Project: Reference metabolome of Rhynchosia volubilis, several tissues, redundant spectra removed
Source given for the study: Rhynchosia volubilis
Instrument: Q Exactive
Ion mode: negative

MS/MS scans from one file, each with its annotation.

dict(spectrum_id="F1", precursor_mz=389.1821, charge_state="1-", energy=27.5, data={59.014: (66, "C2H3O2-"), 71.014: (14, "C3H3O2-"), 73.030: (5, "C3H5O2-"), 85.030: (5, "C4H5O2-"), 89.025: (6, "C3H5O3-"), 101.025: (12, "C4H5O3-"), 113.025: (6, "C5H5O3-"), 161.046: (4, "C6H9O5-"), 389.182: (100, "C18H29O9- precursor")})
-> Likely formula C18H30O9 ([M-H]-, ion C18H29O9-). Confidence 0.98.

dict(spectrum_id="F2", precursor_mz=389.2185, charge_state="1-", energy=27.5, data={55.019: (7, "C3H3O-"), 57.035: (6, "C3H5O-"), 58.006: 4, 59.014: (99, "C2H3O2-"), 71.014: (100, "C3H3O2-"), 72.993: (5, "C2HO3-"), 73.030: (25, "C3H5O2-"), 83.014: (13, "C4H3O2-"), 85.030: (41, "C4H5O2-"), 87.009: (5, "C3H3O3-"), 89.025: (65, "C3H5O3-"), 95.014: (8, "C5H3O2-"), 99.009: (9, "C4H3O3-"), 101.025: (75, "C4H5O3-"), 113.025: (42, "C5H5O3-"), 119.035: (32, "C4H7O4-"), 143.035: (7, "C6H7O4-"), 150.032: 4, 159.030: (6, "C6H7O5-"), 161.046: (34, "C6H9O5-"), 179.056: (12, "C6H11O6-"), 389.219: (69, "C19H33O8- precursor")})
-> Likely formula C19H34O8 ([M-H]-, ion C19H33O8-). Class: Prenol lipids. Confidence 0.98.

dict(spectrum_id="F3", precursor_mz=389.2186, charge_state="1-", energy=27.5, data={55.019: (8, "C3H3O-"), 57.035: (6, "C3H5O-"), 59.014: (43, "C2H3O2-"), 71.014: (100, "C3H3O2-"), 73.030: (34, "C3H5O2-"), 83.014: (16, "C4H3O2-"), 85.030: (50, "C4H5O2-"), 87.009: (4, "C3H3O3-"), 89.025: (16, "C3H5O3-"), 95.014: (7, "C5H3O2-"), 99.009: (12, "C4H3O3-"), 101.025: (76, "C4H5O3-"), 113.025: (42, "C5H5O3-"), 119.035: (5, "C4H7O4-"), 143.036: (4, "C6H7O4-"), 159.030: (12, "C6H7O5-"), 161.046: (56, "C6H9O5-"), 389.218: (58, "C19H33O8- precursor")})
-> Likely formula C19H34O8 ([M-H]-, ion C19H33O8-). Class: Prenol lipids. Confidence 0.98.

dict(spectrum_id="F4", precursor_mz=389.2187, charge_state="1-", energy=27.5, data={55.019: (7, "C3H3O-"), 57.035: (6, "C3H5O-"), 59.014: (89, "C2H3O2-"), 71.014: (100, "C3H3O2-"), 73.030: (31, "C3H5O2-"), 83.014: (13, "C4H3O2-"), 85.030: (46, "C4H5O2-"), 89.025: (23, "C3H5O3-"), 95.014: (8, "C5H3O2-"), 99.009: (14, "C4H3O3-"), 101.025: (77, "C4H5O3-"), 113.025: (42, "C5H5O3-"), 119.035: (8, "C4H7O4-"), 134.038: 4, 143.036: (4, "C6H7O4-"), 150.032: 5, 159.030: (10, "C6H7O5-"), 161.046: (45, "C6H9O5-"), 165.056: (8, "C9H9O3-"), 193.051: (5, "C10H9O4-"), 227.165: (5, "C13H23O3-")})
-> Likely formula C19H34O8 ([M-H]-, ion C19H33O8-). Class: Prenol lipids. Confidence 0.98.

dict(spectrum_id="F5", precursor_mz=391.1919, charge_state="1-", energy=27.5, data={91.019: 34, 135.009: 70, 153.020: (16, "C7H5O4-"), 200.121: (13, "C14H16O-•"), 232.111: (25, "C14H16O3-•"), 255.176: (100, "C18H23O-"), 256.179: 11, 391.192: (90, "C25H27O4- precursor")})
-> The ion is C25H27O4-. Class: Flavonoids. Confidence 1.00.

dict(spectrum_id="F6", precursor_mz=391.1919, charge_state="1-", energy=27.5, data={91.019: 50, 132.058: (31, "C9H8O-•"), 133.066: (11, "C9H9O-"), 135.009: 82, 136.012: 4, 153.020: (20, "C7H5O4-"), 164.048: (15, "C9H8O3-•"), 255.176: (72, "C18H23O-"), 256.179: 8, 391.192: (100, "C25H27O4- precursor")})
-> The ion is C25H27O4-. Class: Flavonoids. Confidence 1.00.

dict(spectrum_id="F7", precursor_mz=391.1920, charge_state="1-", energy=27.5, data={109.066: (5, "C7H9O-"), 132.058: (43, "C9H8O-•"), 159.082: (12, "C11H11O-"), 164.048: (22, "C9H8O3-•"), 187.113: (100, "C13H15O-"), 188.116: 8, 203.072: (37, "C12H11O3-"), 221.082: (14, "C12H13O4-"), 391.192: (72, "C25H27O4- precursor")})
-> The ion is C25H27O4-. Confidence 0.98.

dict(spectrum_id="F8", precursor_mz=391.1979, charge_state="1-", energy=27.5, data={59.014: (100, "C2H3O2-"), 71.014: (14, "C3H3O2-"), 73.030: (5, "C3H5O2-"), 85.030: (8, "C4H5O2-"), 89.025: (7, "C3H5O3-"), 101.025: (18, "C4H5O3-"), 113.025: (6, "C5H5O3-"), 161.046: (7, "C6H9O5-")})
-> The ion is C18H31O9-. Class: Fatty Acyls. Confidence 1.00.

dict(spectrum_id="F9", precursor_mz=399.2907, charge_state="1-", energy=27.5, data={81.035: (31, "C5H5O-"), 105.071: (4, "C8H9-"), 147.082: (4, "C10H11O-"), 179.145: (8, "C12H19O-"), 219.176: (89, "C15H23O-"), 220.179: 9, 285.222: (5, "C20H29O-"), 355.301: (70, "C25H39O- loss of CO2"), 356.305: 10, 399.291: (100, "C26H39O3- precursor")})
-> Likely formula C26H40O3 ([M-H]-, ion C26H39O3-). Confidence 0.98.

dict(spectrum_id="F10", precursor_mz=401.1242, charge_state="1-", energy=27.5, data={57.034: (7, "C3H5O-"), 59.014: (100, "C2H3O2-"), 71.014: (15, "C3H3O2-"), 83.014: (6, "C4H3O2-"), 85.030: (9, "C4H5O2-"), 89.024: (10, "C3H5O3-"), 101.025: (12, "C4H5O3-"), 109.029: (8, "C6H5O2-"), 113.025: (7, "C5H5O3-"), 121.030: (5, "C7H5O2-"), 125.025: (23, "C6H5O3-"), 137.024: (32, "C7H5O3-"), 138.033: (24, "C7H6O3-•"), 165.020: (33, "C8H5O4-"), 166.027: (42, "C8H6O4-•"), 167.034: 5, 177.019: (5, "C9H5O4-"), 179.071: (5, "C10H11O3-"), 235.098: (4, "C13H15O4-"), 285.041: (7, "C15H9O6-"), 303.050: 21, 304.058: 11, 383.115: (6, "C21H19O7- loss of H2O"), 401.122: (11, "C21H21O8- precursor")})
-> Tentative composition C21H21O8-. Confidence 0.76.

dict(spectrum_id="F11", precursor_mz=401.1823, charge_state="1-", energy=27.5, data={59.014: (66, "C2H3O2-"), 71.014: (22, "C3H3O2-"), 73.030: (4, "C3H5O2-"), 85.030: (9, "C4H5O2-"), 89.025: (18, "C3H5O3-"), 101.025: (11, "C4H5O3-"), 113.025: (11, "C5H5O3-"), 119.035: (7, "C4H7O4-"), 125.025: (8, "C6H5O3-"), 137.025: (10, "C7H5O3-"), 138.032: 6, 161.045: (4, "C6H9O5-"), 165.020: (11, "C8H5O4-"), 177.128: (9, "C12H17O-"), 195.139: (100, "C12H19O2-"), 196.143: 9, 203.072: (5, "C12H11O3-"), 239.129: (98, "C13H19O4-"), 240.133: 8, 263.130: (6, "C15H19O4-"), 269.104: (7, "C13H17O6-"), 401.178: (6, "C19H29O9- precursor")})
-> Likely formula C19H30O9 ([M-H]-, ion C19H29O9-). Confidence 0.95.

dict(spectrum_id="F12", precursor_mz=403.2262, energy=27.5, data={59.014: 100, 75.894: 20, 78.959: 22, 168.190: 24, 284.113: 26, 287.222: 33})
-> Unassigned.

dict(spectrum_id="F13", precursor_mz=405.1712, charge_state="1-", energy=27.5, data={65.003: (6, "C4HO-"), 107.050: (7, "C7H7O-"), 119.050: (11, "C8H7O-"), 131.050: (8, "C9H7O-"), 132.058: (30, "C9H8O-•"), 149.061: (11, "C9H9O2-"), 164.048: (19, "C9H8O3-•"), 173.061: (14, "C11H9O2-"), 187.113: (100, "C13H15O-"), 188.116: 8, 217.051: (50, "C12H9O4-"), 231.067: (5, "C13H11O4-"), 405.171: (86, "C25H25O5- precursor")})
-> The ion is C25H25O5-. Class: Flavonoids. Confidence 1.00.

dict(spectrum_id="F14", precursor_mz=405.1712, charge_state="1-", energy=27.5, data={119.050: (100, "C8H7O-"), 267.066: (6, "C16H11O4-"), 279.067: (6, "C17H11O4-"), 387.160: (14, "C25H23O4- loss of H2O"), 405.171: (66, "C25H25O5- precursor")})
-> Likely formula C25H26O5 ([M-H]-, ion C25H25O5-). Confidence 0.99.

dict(spectrum_id="F15", precursor_mz=405.2075, charge_state="1-", energy=27.5, data={119.050: (52, "C8H7O-"), 145.030: (2, "C9H5O2-"), 199.077: (3, "C13H11O2-"), 227.072: (3, "C14H11O3-"), 227.108: (4, "C15H15O2-"), 271.134: (3, "C17H19O3-"), 335.129: (4, "C21H19O4- loss of C5H10"), 347.129: (9, "C22H19O4- loss of C4H10"), 405.208: (100, "C26H29O4- precursor")})
-> Likely formula C26H30O4 ([M-H]-, ion C26H29O4-). Confidence 1.00.

dict(spectrum_id="F16", precursor_mz=407.1866, charge_state="1-", energy=27.5, data={91.019: 7, 119.050: (41, "C8H7O-"), 120.054: 2, 132.058: (7, "C9H8O-•"), 135.009: 9, 136.017: (6, "C7H4O3-•"), 149.024: (2, "C8H5O3-"), 153.019: (2, "C7H5O4-"), 162.032: (7, "C9H6O3-•"), 164.048: 2, 187.113: (6, "C13H15O-"), 194.022: (5, "C9H6O5-•"), 213.130: (3, "C15H17O-"), 267.067: (5, "C16H11O4-"), 268.075: (6, "C16H12O4-•"), 271.170: (3, "C18H23O2-"), 287.129: (15, "C17H19O4-"), 288.133: 2, 407.187: (100, "C25H27O5- precursor")})
-> The ion is C25H27O5-. Confidence 0.99.

dict(spectrum_id="F17", precursor_mz=407.1867, charge_state="1-", energy=27.5, data={63.024: (2, "C5H3-"), 65.003: (7, "C4HO-"), 109.066: (3, "C7H9O-"), 119.050: (12, "C8H7O-"), 132.058: (18, "C9H8O-•"), 133.066: (18, "C9H9O-"), 151.076: (6, "C9H11O2-"), 161.097: (4, "C11H13O-"), 164.048: (8, "C9H8O3-•"), 175.077: (8, "C11H11O2-"), 176.012: 5, 187.113: (53, "C13H15O-"), 188.117: 5, 219.066: (48, "C12H11O4-"), 220.070: 3, 245.082: (3, "C14H13O4-"), 407.187: (100, "C25H27O5- precursor")})
-> The ion is C25H27O5-. Class: Flavonoids. Confidence 1.00.

dict(spectrum_id="F18", precursor_mz=407.1867, charge_state="1-", energy=27.5, data={63.024: (8, "C5H3-"), 65.003: (11, "C4HO-"), 83.014: (9, "C4H3O2-"), 107.014: 20, 151.004: 67, 152.007: 3, 177.019: (5, "C9H5O4-"), 200.121: 5, 229.160: (4, "C16H21O-"), 232.111: (9, "C14H16O3-•"), 255.176: (63, "C18H23O-"), 256.179: 8, 407.187: (100, "C25H27O5- precursor")})
-> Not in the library, but it fragments like 5,7-dihydroxy-2-[4-hydroxy-3-(3-methylbut-2-enyl)phenyl]-2,3-dihydrochromen-4-one (CC(C)=CCc1cc(C2CC(=O)c3c(O)cc(O)cc3O2)ccc1O) offset by +68.0626 = +C5H8. (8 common, 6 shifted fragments) Ion C25H27O5-, neutral C25H28O5.
